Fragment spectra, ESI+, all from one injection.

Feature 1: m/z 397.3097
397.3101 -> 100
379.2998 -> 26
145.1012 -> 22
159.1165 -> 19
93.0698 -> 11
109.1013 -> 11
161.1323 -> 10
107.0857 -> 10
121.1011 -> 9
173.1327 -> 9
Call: Ion formula C27H41O2+; adduct and structure open. Likely class: Steroids and steroid derivatives. Estimated probability 1.00. Retention time: 320 s.
Peak assignments: m/z 93.0698 C7H9+; m/z 107.0857 C8H11+; m/z 109.1013 C8H13+; m/z 121.1011 C9H13+; m/z 145.1012 C11H13+; m/z 159.1165 C12H15+; m/z 161.1323 C12H17+; m/z 173.1327 C13H17+; m/z 379.2998 C27H39O+ loss of H2O; m/z 397.3101 precursor

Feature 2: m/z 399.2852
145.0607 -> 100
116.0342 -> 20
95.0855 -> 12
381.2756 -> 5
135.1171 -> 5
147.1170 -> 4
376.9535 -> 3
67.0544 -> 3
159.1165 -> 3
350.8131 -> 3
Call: Ion formula C21H39N2O5+; adduct and structure open. Likely class: Carboxylic acids and derivatives. Estimated probability 0.92. Retention time: 363 s.
Peak assignments: m/z 95.0855 C7H11+; m/z 116.0342 C4H6NO3+; m/z 135.1171 C10H15+; m/z 145.0607 C5H9N2O3+; m/z 147.1170 C11H15+; m/z 381.2756 C21H37N2O4+ loss of H2O

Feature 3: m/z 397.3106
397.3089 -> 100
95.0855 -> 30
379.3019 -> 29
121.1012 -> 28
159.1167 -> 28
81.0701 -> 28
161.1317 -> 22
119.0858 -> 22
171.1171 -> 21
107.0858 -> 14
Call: Ion formula C27H41O2+; adduct and structure open. Likely class: Steroids and steroid derivatives. Estimated probability 1.00. Retention time: 379 s.
Peak assignments: m/z 81.0701 C6H9+; m/z 95.0855 C7H11+; m/z 107.0858 C8H11+; m/z 119.0858 C9H11+; m/z 121.1012 C9H13+; m/z 159.1167 C12H15+; m/z 161.1317 C12H17+; m/z 171.1171 C13H15+; m/z 397.3089 precursor

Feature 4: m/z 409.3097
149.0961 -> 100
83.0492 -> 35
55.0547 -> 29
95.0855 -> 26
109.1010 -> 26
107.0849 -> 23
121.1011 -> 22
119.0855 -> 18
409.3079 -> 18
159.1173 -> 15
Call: Tentative composition C28H41O2+. Estimated probability 0.75. Retention time: 388 s.
Peak assignments: m/z 55.0547 C4H7+; m/z 83.0492 C5H7O+; m/z 95.0855 C7H11+; m/z 107.0849 C8H11+; m/z 109.1010 C8H13+; m/z 119.0855 C9H11+; m/z 121.1011 C9H13+; m/z 149.0961 C10H13O+; m/z 159.1173 C12H15+; m/z 409.3079 precursor

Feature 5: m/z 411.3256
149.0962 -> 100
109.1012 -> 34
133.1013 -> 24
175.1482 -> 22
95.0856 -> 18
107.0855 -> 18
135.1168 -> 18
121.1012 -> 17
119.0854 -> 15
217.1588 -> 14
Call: Ion formula C28H43O2+; adduct and structure open. Estimated probability 0.99. Retention time: 382 s.
Peak assignments: m/z 95.0856 C7H11+; m/z 107.0855 C8H11+; m/z 109.1012 C8H13+; m/z 119.0854 C9H11+; m/z 121.1012 C9H13+; m/z 133.1013 C10H13+; m/z 135.1168 C10H15+; m/z 149.0962 C10H13O+; m/z 175.1482 C13H19+; m/z 217.1588 C15H21O+ loss of C13H22O

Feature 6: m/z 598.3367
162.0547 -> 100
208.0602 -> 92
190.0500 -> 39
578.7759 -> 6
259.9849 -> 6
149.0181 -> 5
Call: No annotation. Retention time: 319 s.

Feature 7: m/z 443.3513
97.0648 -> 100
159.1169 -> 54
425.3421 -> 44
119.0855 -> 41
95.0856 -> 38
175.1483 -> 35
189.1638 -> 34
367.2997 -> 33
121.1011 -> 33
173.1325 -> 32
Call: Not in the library, but it fragments like 22-Hydoxy-2-hopen-1-one (CC(C)(O)C1CCC2(C)C1CCC1(C)C2CCC2C3(C)C(=O)C=CC(C)(C)C3CCC21C) offset by +1.9793 = +O -CH2. Ion C29H47O3+, neutral C29H46O3. The formula is firmer than the structure. Retention time: 383 s.
Peak assignments: m/z 95.0856 C7H11+; m/z 97.0648 C6H9O+; m/z 119.0855 C9H11+; m/z 121.1011 C9H13+; m/z 159.1169 C12H15+; m/z 173.1325 C13H17+; m/z 175.1483 C13H19+; m/z 189.1638 C14H21+; m/z 367.2997 C26H39O+ loss of C3H8O2; m/z 425.3421 C29H45O2+ loss of H2O

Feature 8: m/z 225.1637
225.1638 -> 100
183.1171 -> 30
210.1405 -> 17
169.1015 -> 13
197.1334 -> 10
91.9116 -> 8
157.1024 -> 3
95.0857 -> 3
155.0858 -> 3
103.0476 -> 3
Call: Ion formula C17H21+; adduct and structure open. Estimated probability 1.00. Retention time: 346 s.
Peak assignments: m/z 95.0857 C7H11+ loss of C10H10; m/z 155.0858 C12H11+ loss of C5H10; m/z 169.1015 C13H13+ loss of C4H8; m/z 183.1171 C14H15+ loss of C3H6; m/z 197.1334 C15H17+ loss of C2H4; m/z 210.1405 C16H18+•; m/z 225.1638 precursor

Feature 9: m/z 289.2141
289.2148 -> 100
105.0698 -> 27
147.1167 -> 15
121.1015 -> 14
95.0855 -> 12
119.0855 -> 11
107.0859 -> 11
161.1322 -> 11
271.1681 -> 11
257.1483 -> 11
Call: Ion formula C17H30NaO2+; adduct and structure open. Another ion of the same compound would help confirm this. Estimated probability 0.97. Retention time: 381 s.
Peak assignments: m/z 95.0855 C7H11+ loss of C10H19NaO2; m/z 105.0698 C8H9+ loss of C9H21NaO2; m/z 107.0859 C8H11+ loss of C9H19NaO2; m/z 119.0855 C9H11+ loss of C8H19NaO2; m/z 121.1015 C9H13+ loss of C8H17NaO2; m/z 147.1167 C11H15+ loss of C6H15NaO2; m/z 161.1322 C12H17+ loss of C5H13NaO2; m/z 289.2148 precursor

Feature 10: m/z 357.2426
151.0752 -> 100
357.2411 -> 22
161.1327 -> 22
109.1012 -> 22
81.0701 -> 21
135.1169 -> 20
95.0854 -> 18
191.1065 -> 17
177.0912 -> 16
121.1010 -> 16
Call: Ion formula C23H33O3+; adduct and structure open. Estimated probability 0.99. Retention time: 391 s.
Peak assignments: m/z 81.0701 C6H9+; m/z 95.0854 C7H11+; m/z 109.1012 C8H13+; m/z 121.1010 C9H13+; m/z 135.1169 C10H15+; m/z 151.0752 C9H11O2+; m/z 161.1327 C12H17+ loss of C11H16O3; m/z 177.0912 C11H13O2+ loss of C12H20O; m/z 191.1065 C12H15O2+ loss of C11H18O; m/z 357.2411 precursor

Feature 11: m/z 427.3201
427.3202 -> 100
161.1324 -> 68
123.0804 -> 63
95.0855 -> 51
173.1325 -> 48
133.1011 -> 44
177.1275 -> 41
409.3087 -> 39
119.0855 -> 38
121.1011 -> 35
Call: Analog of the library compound (COC(=O)C1(C)CCC2(C)CCC3(C)C(=C2C1)CC(=O)C1C2(C)CCC(=O)C(C)(C)C2CCC13C); mass difference -56.0262, -C3H4O. Ion C28H43O3+, neutral C28H42O3. The formula is firmer than the structure. Retention time: 302 s.
Peak assignments: m/z 95.0855 C7H11+; m/z 119.0855 C9H11+; m/z 121.1011 C9H13+; m/z 123.0804 C8H11O+; m/z 133.1011 C10H13+; m/z 161.1324 C12H17+; m/z 173.1325 C13H17+; m/z 177.1275 C12H17O+; m/z 409.3087 C28H41O2+ loss of H2O; m/z 427.3202 precursor

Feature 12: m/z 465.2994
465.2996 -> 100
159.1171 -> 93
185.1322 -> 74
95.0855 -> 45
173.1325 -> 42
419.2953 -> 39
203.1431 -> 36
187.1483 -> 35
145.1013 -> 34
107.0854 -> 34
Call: Ion formula C30H41O4+; adduct and structure open. Estimated probability 0.98. Retention time: 321 s.
Peak assignments: m/z 95.0855 C7H11+; m/z 107.0854 C8H11+; m/z 145.1013 C11H13+; m/z 159.1171 C12H15+; m/z 173.1325 C13H17+; m/z 185.1322 C14H17+; m/z 187.1483 C14H19+; m/z 203.1431 C14H19O+; m/z 419.2953 C29H39O2+ loss of CH2O2; m/z 465.2996 precursor

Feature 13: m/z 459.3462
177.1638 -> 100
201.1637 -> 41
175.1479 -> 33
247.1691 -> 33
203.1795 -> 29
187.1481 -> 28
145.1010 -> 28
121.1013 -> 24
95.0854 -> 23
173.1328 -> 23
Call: Likely formula C29H46O4 ([M+H]+, ion C29H47O4+). Likely class: Prenol lipids. Estimated probability 0.97. Retention time: 386 s.
Peak assignments: m/z 95.0854 C7H11+; m/z 121.1013 C9H13+; m/z 145.1010 C11H13+; m/z 173.1328 C13H17+; m/z 175.1479 C13H19+; m/z 177.1638 C13H21+; m/z 187.1481 C14H19+; m/z 201.1637 C15H21+; m/z 203.1795 C15H23+; m/z 247.1691 C16H23O2+

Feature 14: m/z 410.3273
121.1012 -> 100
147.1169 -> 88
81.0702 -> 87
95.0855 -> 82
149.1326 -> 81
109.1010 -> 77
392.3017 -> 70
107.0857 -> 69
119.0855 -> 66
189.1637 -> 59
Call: Ion formula C24H44NO4+; adduct and structure open. Estimated probability 0.92. Retention time: 345 s.
Peak assignments: m/z 81.0702 C6H9+; m/z 95.0855 C7H11+; m/z 107.0857 C8H11+; m/z 109.1010 C8H13+; m/z 119.0855 C9H11+; m/z 121.1012 C9H13+; m/z 147.1169 C11H15+; m/z 149.1326 C11H17+; m/z 189.1637 C14H21+

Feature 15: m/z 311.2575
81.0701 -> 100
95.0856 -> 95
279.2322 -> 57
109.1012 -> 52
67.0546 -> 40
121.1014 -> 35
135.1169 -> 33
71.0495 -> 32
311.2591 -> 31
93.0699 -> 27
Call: Ion formula C19H35O3+; adduct and structure open. Estimated probability 1.00. Retention time: 373 s.
Peak assignments: m/z 67.0546 C5H7+; m/z 71.0495 C4H7O+; m/z 81.0701 C6H9+; m/z 93.0699 C7H9+; m/z 95.0856 C7H11+; m/z 109.1012 C8H13+; m/z 121.1014 C9H13+ loss of C10H22O3; m/z 135.1169 C10H15+ loss of C9H20O3; m/z 279.2322 C18H31O2+ loss of CH4O; m/z 311.2591 precursor

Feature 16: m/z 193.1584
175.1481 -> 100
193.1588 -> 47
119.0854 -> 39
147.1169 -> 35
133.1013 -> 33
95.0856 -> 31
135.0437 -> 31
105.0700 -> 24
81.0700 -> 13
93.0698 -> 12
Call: Ion formula C13H21O+; adduct and structure open. Estimated probability 0.99. Retention time: 366 s.
Peak assignments: m/z 81.0700 C6H9+ loss of C7H12O; m/z 93.0698 C7H9+ loss of C6H12O; m/z 95.0856 C7H11+ loss of C6H10O; m/z 105.0700 C8H9+ loss of C5H12O; m/z 119.0854 C9H11+ loss of C4H10O; m/z 133.1013 C10H13+ loss of C3H8O; m/z 147.1169 C11H15+ loss of C2H6O; m/z 175.1481 C13H19+ loss of H2O; m/z 193.1588 precursor

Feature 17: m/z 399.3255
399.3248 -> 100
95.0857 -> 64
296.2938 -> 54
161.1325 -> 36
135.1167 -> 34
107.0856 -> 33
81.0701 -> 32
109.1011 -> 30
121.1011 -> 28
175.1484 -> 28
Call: Ion formula C27H43O2+; adduct and structure open. Likely class: Steroids and steroid derivatives. Estimated probability 1.00. Retention time: 369 s.
Peak assignments: m/z 81.0701 C6H9+; m/z 95.0857 C7H11+; m/z 107.0856 C8H11+; m/z 109.1011 C8H13+; m/z 121.1011 C9H13+; m/z 135.1167 C10H15+; m/z 161.1325 C12H17+; m/z 175.1484 C13H19+; m/z 399.3248 precursor

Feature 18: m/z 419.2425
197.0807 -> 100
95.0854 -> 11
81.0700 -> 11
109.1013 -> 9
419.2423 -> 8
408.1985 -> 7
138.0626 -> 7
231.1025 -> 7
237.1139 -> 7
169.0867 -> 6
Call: Ion formula C24H35O6+; adduct and structure open. Likely class: Prenol lipids. Estimated probability 1.00. Retention time: 401 s.
Peak assignments: m/z 81.0700 C6H9+; m/z 95.0854 C7H11+; m/z 109.1013 C8H13+; m/z 169.0867 C9H13O3+; m/z 197.0807 C10H13O4+; m/z 231.1025 C14H15O3+ loss of C10H20O3; m/z 419.2423 precursor

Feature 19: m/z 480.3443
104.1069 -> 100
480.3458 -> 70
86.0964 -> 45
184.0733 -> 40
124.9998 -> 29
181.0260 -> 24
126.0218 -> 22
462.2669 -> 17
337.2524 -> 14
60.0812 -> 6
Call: Likely formula C24H50NO6P ([M+H]+, ion C24H51NO6P+). Likely class: Glycerophospholipids. Estimated probability 0.92. Retention time: 384 s.
Peak assignments: m/z 60.0812 C3H10N+; m/z 86.0964 C5H12N+; m/z 104.1069 C5H14NO+; m/z 124.9998 C2H6O4P+; m/z 181.0260 C5H10O5P+; m/z 184.0733 C5H15NO4P+; m/z 480.3458 precursor

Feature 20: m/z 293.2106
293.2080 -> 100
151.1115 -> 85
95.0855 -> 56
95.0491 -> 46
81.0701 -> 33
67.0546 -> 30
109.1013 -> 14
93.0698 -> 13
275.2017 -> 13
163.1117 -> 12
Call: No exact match. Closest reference: FA 18:3 ([M+H]+ 279.2319), shifted by +13.9793 (+O -H2). So [M+H]+ of C18H28O3. Treat the relationship as a lead only. Retention time: 348 s.
Peak assignments: m/z 67.0546 C5H7+; m/z 81.0701 C6H9+; m/z 93.0698 C7H9+; m/z 95.0491 C6H7O+ loss of C12H22O2; m/z 95.0855 C7H11+ loss of C11H18O3; m/z 109.1013 C8H13+ loss of C10H16O3; m/z 151.1115 C10H15O+ loss of C8H14O2; m/z 163.1117 C11H15O+ loss of C7H14O2; m/z 275.2017 C18H27O2+ loss of H2O; m/z 293.2080 precursor

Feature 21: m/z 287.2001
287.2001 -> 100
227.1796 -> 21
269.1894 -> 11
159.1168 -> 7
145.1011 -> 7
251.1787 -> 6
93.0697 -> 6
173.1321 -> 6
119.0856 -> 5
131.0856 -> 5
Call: Ion formula C19H27O2+; adduct and structure open. Estimated probability 1.00. Retention time: 344 s.
Peak assignments: m/z 93.0697 C7H9+ loss of C12H18O2; m/z 119.0856 C9H11+ loss of C10H16O2; m/z 131.0856 C10H11+ loss of C9H16O2; m/z 145.1011 C11H13+ loss of C8H14O2; m/z 159.1168 C12H15+ loss of C7H12O2; m/z 173.1321 C13H17+ loss of C6H10O2; m/z 227.1796 C17H23+ loss of C2H4O2; m/z 251.1787 C19H23+ loss of 2 H2O; m/z 269.1894 C19H25O+ loss of H2O; m/z 287.2001 precursor

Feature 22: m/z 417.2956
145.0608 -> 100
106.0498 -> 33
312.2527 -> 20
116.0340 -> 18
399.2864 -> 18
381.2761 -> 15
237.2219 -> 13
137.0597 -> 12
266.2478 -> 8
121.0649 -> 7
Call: Likely formula C21H40N2O6 ([M+H]+, ion C21H41N2O6+). Likely class: Carboxylic acids and derivatives. Estimated probability 0.97. Retention time: 361 s.
Peak assignments: m/z 106.0498 C3H8NO3+; m/z 116.0340 C4H6NO3+; m/z 121.0649 C8H9O+; m/z 137.0597 C8H9O2+; m/z 145.0608 C5H9N2O3+; m/z 237.2219 C16H29O+ loss of C5H12N2O5; m/z 266.2478 C17H32NO+ loss of C4H9NO5; m/z 312.2527 C18H34NO3+ loss of C3H7NO3; m/z 381.2761 C21H37N2O4+ loss of 2 H2O; m/z 399.2864 C21H39N2O5+ loss of H2O
Candidates for C21H40N2O6 [M+H]+, with the chance of each: CCCCCCCCCCCCCC(O)CC(=O)NCC(=O)NC(CO)C(=O)O (in silico) 15%; CC(C)CCCCCCCCCCC(O)CC(=O)NCC(=O)NC(CO)C(=O)O (in silico) 6%; not listed 79%

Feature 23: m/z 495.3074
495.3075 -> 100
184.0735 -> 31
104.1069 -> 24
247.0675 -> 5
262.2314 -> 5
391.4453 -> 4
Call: No confident match or formula. Retention time: 349 s.

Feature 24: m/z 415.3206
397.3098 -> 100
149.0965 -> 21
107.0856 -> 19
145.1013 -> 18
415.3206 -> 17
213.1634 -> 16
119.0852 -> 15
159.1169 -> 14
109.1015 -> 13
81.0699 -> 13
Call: Ion formula C27H43O3+; adduct and structure open. Likely class: Steroids and steroid derivatives. Estimated probability 1.00. Retention time: 351 s.
Peak assignments: m/z 81.0699 C6H9+; m/z 107.0856 C8H11+; m/z 109.1015 C8H13+; m/z 119.0852 C9H11+; m/z 145.1013 C11H13+; m/z 149.0965 C10H13O+; m/z 159.1169 C12H15+; m/z 213.1634 C16H21+; m/z 397.3098 C27H41O2+ loss of H2O; m/z 415.3206 precursor

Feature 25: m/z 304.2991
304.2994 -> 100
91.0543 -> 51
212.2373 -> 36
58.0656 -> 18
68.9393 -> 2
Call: Benzododecinium, CCCCCCCCCCCC[N+](C)(C)Cc1ccccc1 or a close isomer (C21H38N, [M]+). Likely class: Benzene and substituted derivatives. Estimated probability 0.97. Retention time: 374 s.
Peak assignments: m/z 58.0656 C3H8N+; m/z 91.0543 C7H7+; m/z 212.2373 C14H30N+ loss of C7H8; m/z 304.2994 precursor
Candidates for C21H38N [M]+, with the chance of each: Benzododecinium, CCCCCCCCCCCC[N+](C)(C)Cc1ccccc1 97%; not listed 3%

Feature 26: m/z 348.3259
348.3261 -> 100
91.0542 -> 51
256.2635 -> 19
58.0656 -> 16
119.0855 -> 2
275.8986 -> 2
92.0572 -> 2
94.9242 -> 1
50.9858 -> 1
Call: Ion formula C23H42NO+; adduct and structure open. Likely class: Benzene and substituted derivatives. Estimated probability 1.00. Retention time: 307 s.
Peak assignments: m/z 58.0656 C3H8N+; m/z 91.0542 C7H7+; m/z 256.2635 C16H34NO+ loss of C7H8; m/z 348.3261 precursor

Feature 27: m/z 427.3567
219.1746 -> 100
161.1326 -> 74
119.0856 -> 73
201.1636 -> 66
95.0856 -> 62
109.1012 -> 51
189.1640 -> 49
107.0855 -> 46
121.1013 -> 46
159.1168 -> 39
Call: Level 3: related to the [M+H]+ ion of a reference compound, CC(=CCCC(C)C1CCC2(C)C3=CCC4C(C)(C)C(=O)CCC4(C)C3CCC12C)C(=O)O, with -CO (-27.9949 Da). Formula C29H46O2, [M+H]+. The link is tentative. Retention time: 351 s.
Peak assignments: m/z 95.0856 C7H11+; m/z 107.0855 C8H11+; m/z 109.1012 C8H13+; m/z 119.0856 C9H11+; m/z 121.1013 C9H13+; m/z 159.1168 C12H15+; m/z 161.1326 C12H17+; m/z 189.1640 C14H21+; m/z 201.1636 C15H21+; m/z 219.1746 C15H23O+

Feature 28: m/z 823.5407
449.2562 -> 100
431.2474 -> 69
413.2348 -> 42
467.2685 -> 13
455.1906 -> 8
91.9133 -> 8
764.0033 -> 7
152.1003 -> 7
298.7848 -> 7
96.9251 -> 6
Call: Not annotated. Retention time: 345 s.

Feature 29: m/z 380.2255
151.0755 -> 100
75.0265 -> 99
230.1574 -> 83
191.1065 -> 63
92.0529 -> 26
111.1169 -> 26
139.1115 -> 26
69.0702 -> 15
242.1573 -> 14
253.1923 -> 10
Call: Likely formula C21H33NO3S ([M+H]+, ion C21H34NO3S+). Likely class: Benzopyrans. Estimated probability 0.97. Retention time: 323 s.
Peak assignments: m/z 69.0702 C5H9+; m/z 75.0265 C3H7S+; m/z 92.0529 C3H10NS+; m/z 111.1169 C8H15+; m/z 139.1115 C9H15O+; m/z 151.0755 C9H11O2+; m/z 191.1065 C12H15O2+ loss of C9H19NOS; m/z 230.1574 C12H24NOS+ loss of C9H10O2; m/z 242.1573 C13H24NOS+ loss of C8H10O2
Candidates for C21H33NO3S [M+H]+, with the chance of each: CSCCNC(=O)C(C)CCCC1(C)CCc2cc(O)c(C)c(C)c2O1 (in silico) 21%; not listed 79%

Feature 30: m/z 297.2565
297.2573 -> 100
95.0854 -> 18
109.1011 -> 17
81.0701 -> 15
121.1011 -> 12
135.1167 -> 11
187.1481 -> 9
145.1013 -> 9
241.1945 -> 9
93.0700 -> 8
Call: Ion formula C22H33+; adduct and structure open. Estimated probability 0.91. Retention time: 346 s.
Peak assignments: m/z 81.0701 C6H9+; m/z 93.0700 C7H9+; m/z 95.0854 C7H11+; m/z 109.1011 C8H13+ loss of C14H20; m/z 121.1011 C9H13+ loss of C13H20; m/z 135.1167 C10H15+ loss of C12H18; m/z 145.1013 C11H13+ loss of C11H20; m/z 187.1481 C14H19+ loss of C8H14; m/z 241.1945 C18H25+ loss of C4H8; m/z 297.2573 precursor
Candidates for C22H36O2 [M+H-2H2O]+, with the chance of each: Ganaxolone, CC(=O)C1CCC2C3CCC4CC(C)(O)CCC4(C)C3CCC12C 18%; not listed 82%

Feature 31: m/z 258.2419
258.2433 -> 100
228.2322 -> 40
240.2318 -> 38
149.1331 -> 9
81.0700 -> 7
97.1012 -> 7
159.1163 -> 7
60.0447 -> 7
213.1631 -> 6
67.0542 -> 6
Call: Likely formula C15H31NO2 ([M+H]+, ion C15H32NO2+). Estimated probability 0.77. Retention time: 311 s.
Peak assignments: m/z 60.0447 C2H6NO+ loss of C13H26O; m/z 67.0542 C5H7+ loss of C10H25NO2; m/z 81.0700 C6H9+ loss of C9H23NO2; m/z 97.1012 C7H13+ loss of C8H19NO2; m/z 228.2322 C14H30NO+ loss of CH2O; m/z 240.2318 C15H30NO+ loss of H2O; m/z 258.2433 precursor

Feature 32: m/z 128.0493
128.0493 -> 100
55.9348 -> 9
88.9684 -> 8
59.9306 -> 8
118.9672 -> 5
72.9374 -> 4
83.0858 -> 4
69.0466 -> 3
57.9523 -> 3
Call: Not annotated. Retention time: 353 s.

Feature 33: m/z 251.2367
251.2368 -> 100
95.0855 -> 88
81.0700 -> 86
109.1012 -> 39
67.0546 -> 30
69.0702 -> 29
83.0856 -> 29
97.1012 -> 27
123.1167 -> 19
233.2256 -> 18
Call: Ion formula C17H31O+; adduct and structure open. Estimated probability 1.00. Retention time: 357 s.
Peak assignments: m/z 67.0546 C5H7+ loss of C12H24O; m/z 69.0702 C5H9+ loss of C12H22O; m/z 81.0700 C6H9+ loss of C11H22O; m/z 83.0856 C6H11+ loss of C11H20O; m/z 95.0855 C7H11+ loss of C10H20O; m/z 97.1012 C7H13+ loss of C10H18O; m/z 109.1012 C8H13+ loss of C9H18O; m/z 123.1167 C9H15+ loss of C8H16O; m/z 233.2256 C17H29+ loss of H2O; m/z 251.2368 precursor

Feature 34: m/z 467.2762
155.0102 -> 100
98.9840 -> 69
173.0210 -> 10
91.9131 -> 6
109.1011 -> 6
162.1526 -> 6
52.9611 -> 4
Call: Ion formula C22H44O8P+; adduct and structure open. Likely class: Glycerophospholipids. Estimated probability 0.99. Retention time: 367 s.
Peak assignments: m/z 98.9840 H4O4P+; m/z 109.1011 C8H13+; m/z 155.0102 C3H8O5P+; m/z 173.0210 C3H10O6P+

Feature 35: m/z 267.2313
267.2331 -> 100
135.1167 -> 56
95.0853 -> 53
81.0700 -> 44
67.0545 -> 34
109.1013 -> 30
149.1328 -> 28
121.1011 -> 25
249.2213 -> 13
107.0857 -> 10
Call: Ion formula C17H31O2+; adduct and structure open. Estimated probability 1.00. Retention time: 383 s.
Peak assignments: m/z 67.0545 C5H7+; m/z 81.0700 C6H9+ loss of C11H22O2; m/z 95.0853 C7H11+ loss of C10H20O2; m/z 107.0857 C8H11+ loss of C9H20O2; m/z 109.1013 C8H13+ loss of C9H18O2; m/z 121.1011 C9H13+ loss of C8H18O2; m/z 135.1167 C10H15+ loss of C7H16O2; m/z 149.1328 C11H17+ loss of C6H14O2; m/z 249.2213 C17H29O+ loss of H2O; m/z 267.2331 precursor

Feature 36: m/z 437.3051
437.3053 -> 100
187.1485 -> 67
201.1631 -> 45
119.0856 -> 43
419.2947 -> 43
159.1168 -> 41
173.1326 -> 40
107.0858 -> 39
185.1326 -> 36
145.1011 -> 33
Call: Level 3: related to the [M+H-H2O]+ ion of enoxolone, CC1(C(=O)O)CCC2(C)CCC3(C)C(=CC(=O)C4C5(C)CCC(O)C(C)(C)C5CCC43C)C2C1, with -CH4 (-16.0313 Da). That gives C29H41O3+. The scaffold is a hypothesis. Retention time: 347 s.
Peak assignments: m/z 107.0858 C8H11+; m/z 119.0856 C9H11+; m/z 145.1011 C11H13+; m/z 159.1168 C12H15+; m/z 173.1326 C13H17+; m/z 185.1326 C14H17+; m/z 187.1485 C14H19+; m/z 201.1631 C15H21+; m/z 419.2947 C29H39O2+ loss of H2O; m/z 437.3053 precursor

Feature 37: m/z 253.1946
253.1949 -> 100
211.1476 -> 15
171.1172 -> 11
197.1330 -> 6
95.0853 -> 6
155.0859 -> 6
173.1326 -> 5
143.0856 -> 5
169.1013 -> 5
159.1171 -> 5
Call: Ion formula C19H25+; adduct and structure open. Estimated probability 1.00. Retention time: 324 s.
Peak assignments: m/z 95.0853 C7H11+ loss of C12H14; m/z 143.0856 C11H11+ loss of C8H14; m/z 155.0859 C12H11+ loss of C7H14; m/z 159.1171 C12H15+ loss of C7H10; m/z 169.1013 C13H13+ loss of C6H12; m/z 171.1172 C13H15+ loss of C6H10; m/z 173.1326 C13H17+ loss of C6H8; m/z 197.1330 C15H17+ loss of C4H8; m/z 211.1476 C16H19+ loss of C3H6; m/z 253.1949 precursor

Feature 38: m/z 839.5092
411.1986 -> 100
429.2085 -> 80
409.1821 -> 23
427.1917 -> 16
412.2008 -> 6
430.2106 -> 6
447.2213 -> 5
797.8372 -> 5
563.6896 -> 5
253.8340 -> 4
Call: No confident match or formula. Retention time: 345 s.

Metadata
Source: Mus musculus
Acquired on: Q Exactive
Study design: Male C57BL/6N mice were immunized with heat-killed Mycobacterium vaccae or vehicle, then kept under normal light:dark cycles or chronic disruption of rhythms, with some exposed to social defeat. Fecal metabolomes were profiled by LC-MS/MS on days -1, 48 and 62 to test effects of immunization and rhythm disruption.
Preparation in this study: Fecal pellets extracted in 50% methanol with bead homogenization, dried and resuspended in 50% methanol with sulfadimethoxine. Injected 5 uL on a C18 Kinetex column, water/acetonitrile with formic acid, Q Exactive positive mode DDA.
Setting: normal light:dark cycle
Strain: C57BL/6N
Time: day 62
Method: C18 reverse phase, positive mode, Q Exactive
Material: feces
Latitude and longitude as deposited: 40.10 N, 107.25 W
Social defeat: SD
Treatment: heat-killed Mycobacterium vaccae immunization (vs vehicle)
Study: ONR Primary - Stool
